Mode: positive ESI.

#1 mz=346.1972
55.0545|9 "C4H7+";70.0652|7 "C4H8N+";72.0808|100 "C4H10N+";86.0964|71 "C5H12N+";88.0392|6 "C3H6NO2+";132.1019|10 "C6H14NO2+";169.0971|7 "C8H13N2O2+";183.1127|5 "C9H15N2O2+";187.1077|19 "C8H15N2O3+";199.1805|7 "C11H23N2O+";201.1234|26 "C9H17N2O3+";215.1026|22 "C9H15N2O4+";229.1182|21 "C10H17N2O4+";247.1290|13 "C10H19N2O5+"
Result: C15H28N3O6+; most likely C15H27N3O6 as [M+H]+. No structure assigned. Retention time: 133 s.
Structure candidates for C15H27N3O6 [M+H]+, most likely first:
- Val-Asp-Ile, CCC(C)C(NC(=O)C(CC(=O)O)NC(=O)C(N)C(C)C)C(=O)O, p=0.09
- Val-Asp-Leu, CC(C)CC(NC(=O)C(CC(=O)O)NC(=O)C(N)C(C)C)C(=O)O, p=0.07
- not listed, p=0.84

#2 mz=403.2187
55.0545|7 "C4H7+";70.0652|38 "C4H8N+";72.0808|100 "C4H10N+";74.0600|7 "C3H8NO+";84.0444|13 "C4H6NO+";84.0807|7 "C5H10N+";86.0963|93 "C5H12N+";102.0549|11 "C4H8NO2+";129.1021|6 "C6H13N2O+";143.1178|15 "C7H15N2O+";171.1126|8 "C8H15N2O2+";229.1546|6 "C11H21N2O3+";233.1134|7 "C9H17N2O5+";286.1392|6 "C12H20N3O5+"
Result: C17H31N4O7+; most likely C17H30N4O7 as [M+H]+. No structure assigned. Retention time: 128 s.

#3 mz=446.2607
70.0652|24 "C4H8N+";72.0808|88 "C4H10N+";74.0600|11 "C3H8NO+";84.0444|24 "C4H6NO+";86.0964|100 "C5H12N+";101.0709|11 "C4H9N2O+";130.0499|19 "C5H8NO3+";143.1178|11 "C7H15N2O+";147.0763|27 "C5H11N2O3+";173.1284|17 "C8H17N2O2+";201.1234|12 "C9H17N2O3+";228.1341|10 "C10H18N3O3+";246.1445|11 "C10H20N3O4+";260.1604|11 "C11H22N3O4+"
Result: The ion is C19H36N5O7+. Another ion of the same compound would help confirm this. Retention time: 129 s.

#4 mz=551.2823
60.0447|3;70.0652|9 "C4H8N+";84.0808|30 "C5H10N+";86.0964|4;120.0807|100 "C8H10N+";129.1022|19 "C6H13N2O+";130.0863|11 "C6H12NO2+";136.0757|4;147.1128|8 "C6H15N2O2+";186.1236|3;204.1343|10 "C8H18N3O3+";261.1234|3;291.1664|7 "C11H23N4O5+";551.2828|31 "C25H39N6O8+ precursor"
Result: The ion is C25H39N6O8+. Likely class: Polypeptides. Retention time: 130 s.

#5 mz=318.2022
70.0652|29 "C4H8N+";72.0808|87 "C4H10N+";74.0600|32 "C3H8NO+";84.0444|19 "C4H6NO+";84.0808|22 "C5H10N+";86.0964|100 "C5H12N+";102.0550|20 "C4H8NO2+";128.1070|18 "C7H14NO+";132.1019|19 "C6H14NO2+";159.0764|15 "C6H11N2O3+";173.1285|55 "C8H17N2O2+";187.0714|18 "C7H11N2O4+";201.1234|47 "C9H17N2O3+";219.1339|21 "C9H19N2O4+"
Result: C14H28N3O5+; most likely C14H27N3O5 as [M+H]+. No structure assigned. Retention time: 130 s.
Structure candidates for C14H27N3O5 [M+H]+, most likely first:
- Val-Thr-Val, CC(C)C(N)C(=O)NC(C(=O)NC(C(=O)O)C(C)C)C(C)O, p=0.26
- not listed, p=0.74

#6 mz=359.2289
70.0652|24 "C4H8N+";72.0808|58 "C4H10N+";83.0603|21 "C4H7N2+";84.0444|25 "C4H6NO+";84.0807|11 "C5H10N+";86.0964|100 "C5H12N+";118.0862|10 "C5H12NO2+";129.1021|11 "C6H13N2O+";132.1019|19 "C6H14NO2+";182.1288|15 "C9H16N3O+";183.1128|18 "C9H15N2O2+";228.1341|12 "C10H18N3O3+";242.1497|12 "C11H20N3O3+";341.2183|16 "C16H29N4O4+"
Result: C16H31N4O5+; most likely C16H30N4O5 as [M+H]+. No structure assigned. Retention time: 132 s.

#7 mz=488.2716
70.0652|52 "C4H8N+";72.0808|59 "C4H10N+";84.0444|25 "C4H6NO+";84.0807|10 "C5H10N+";86.0964|100 "C5H12N+";101.0709|8 "C4H9N2O+";102.0549|10 "C4H8NO2+";129.1021|7 "C6H13N2O+";143.1179|9 "C7H15N2O+";171.1127|9 "C8H15N2O2+";228.1341|7 "C10H18N3O3+";229.1182|8 "C10H17N2O4+";242.1496|8 "C11H20N3O3+";488.2733|7 "C21H38N5O8+ precursor"
Result: C21H38N5O8+; most likely C21H37N5O8 as [M+H]+. No structure assigned. Retention time: 134 s.

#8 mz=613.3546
70.0652|100 "C4H8N+";72.0808|11 "C4H10N+";86.0964|17 "C5H12N+";98.0600|12 "C5H8NO+";110.0712|5 "C5H8N3+";126.0549|6 "C6H8NO2+";169.1335|13 "C9H17N2O+";183.1492|10 "C10H19N2O+";197.1284|6 "C10H17N2O2+";211.1441|11 "C11H19N2O2+";403.2181|5 "C17H31N4O7+";407.2649|5;500.2713|9 "C22H38N5O8+";613.3579|8 "C28H49N6O9+ precursor"
Result: C28H49N6O9+; most likely C28H48N6O9 as [M+H]+. No structure assigned. Likely class: Polypeptides. Retention time: 135 s.
Structure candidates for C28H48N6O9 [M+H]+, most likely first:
- CC(C)CC(N)C(=O)N1CCCC1C(=O)N1CCCC1C(=O)NC(C(=O)NC(C(=O)NC(CO)C(=O)O)C(C)O)C(C)C (in silico), p=0.11
- not listed, p=0.89

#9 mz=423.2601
70.0652|100 "C4H8N+";72.0808|9 "C4H10N+";84.0443|11 "C4H6NO+";86.0964|27 "C5H12N+";98.0600|16 "C5H8NO+";120.0807|20 "C8H10N+";126.0549|8 "C6H8NO2+";136.0757|7 "C8H10NO+";183.1492|9 "C10H19N2O+";211.1441|11 "C11H19N2O2+";213.1232|25 "C10H17N2O3+";229.1546|7 "C11H21N2O3+";310.1758|10 "C15H24N3O4+";423.2623|15 "C21H35N4O5+ precursor"
Result: C21H35N4O5+; most likely C21H34N4O5 as [M+H]+. No structure assigned. Likely class: Polypeptides. Retention time: 134 s.
Structure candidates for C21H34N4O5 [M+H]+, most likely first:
- CCC(C)C(NC(=O)C1CCCN1C(=O)C1CCCN1C(=O)C1CCCN1)C(=O)O (in silico), p=0.17
- not listed, p=0.83

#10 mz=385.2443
70.0651|100 "C4H8N+";72.0807|33 "C4H10N+";84.0807|5 "C5H10N+";86.0963|26 "C5H12N+";110.0712|16 "C5H8N3+";116.0705|11 "C5H10NO2+";127.0865|5 "C6H11N2O+";129.1021|4 "C6H13N2O+";143.1178|8 "C7H15N2O+";171.1127|6 "C8H15N2O2+";183.1491|15 "C10H19N2O+";211.1439|11 "C11H19N2O2+";215.1389|8 "C10H19N2O3+";229.1545|12 "C11H21N2O3+"
Result: C18H33N4O5+; most likely C18H32N4O5 as [M+H]+. No structure assigned. Retention time: 135 s.

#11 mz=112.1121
55.0546|5 "C4H7+";56.0498|1;68.0496|1;70.0652|7 "C4H8N+";84.0808|48 "C5H10N+";89.0019|1;95.0240|2;95.0603|3;96.0444|1;112.1121|100 "C7H14N+ precursor"
Result: The ion is C7H14N+. Retention time: 138 s.

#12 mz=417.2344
60.0447|6 "C2H6NO+";70.0652|100 "C4H8N+";72.0808|60 "C4H10N+";74.0600|8 "C3H8NO+";84.0444|9 "C4H6NO+";84.0808|8 "C5H10N+";86.0964|70 "C5H12N+";116.0706|19 "C5H10NO2+";129.1022|8 "C6H13N2O+";143.1180|9 "C7H15N2O+";173.1284|6 "C8H17N2O2+";217.1181|6 "C9H17N2O4+";229.1547|55 "C11H21N2O3+";247.1293|8 "C10H19N2O5+"
Result: C18H33N4O7+; most likely C18H32N4O7 as [M+H]+. No structure assigned. Retention time: 130 s.

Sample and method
Source: Mus musculus
MS platform: Q Exactive
Sample: time: 12 days post infection; treatment: Trypanosoma cruzi infection; material: small intestine contents; method: C8 reverse phase, positive mode, Q Exactive ddMS2
Project: Mice GIMap Small-Intestine Positive
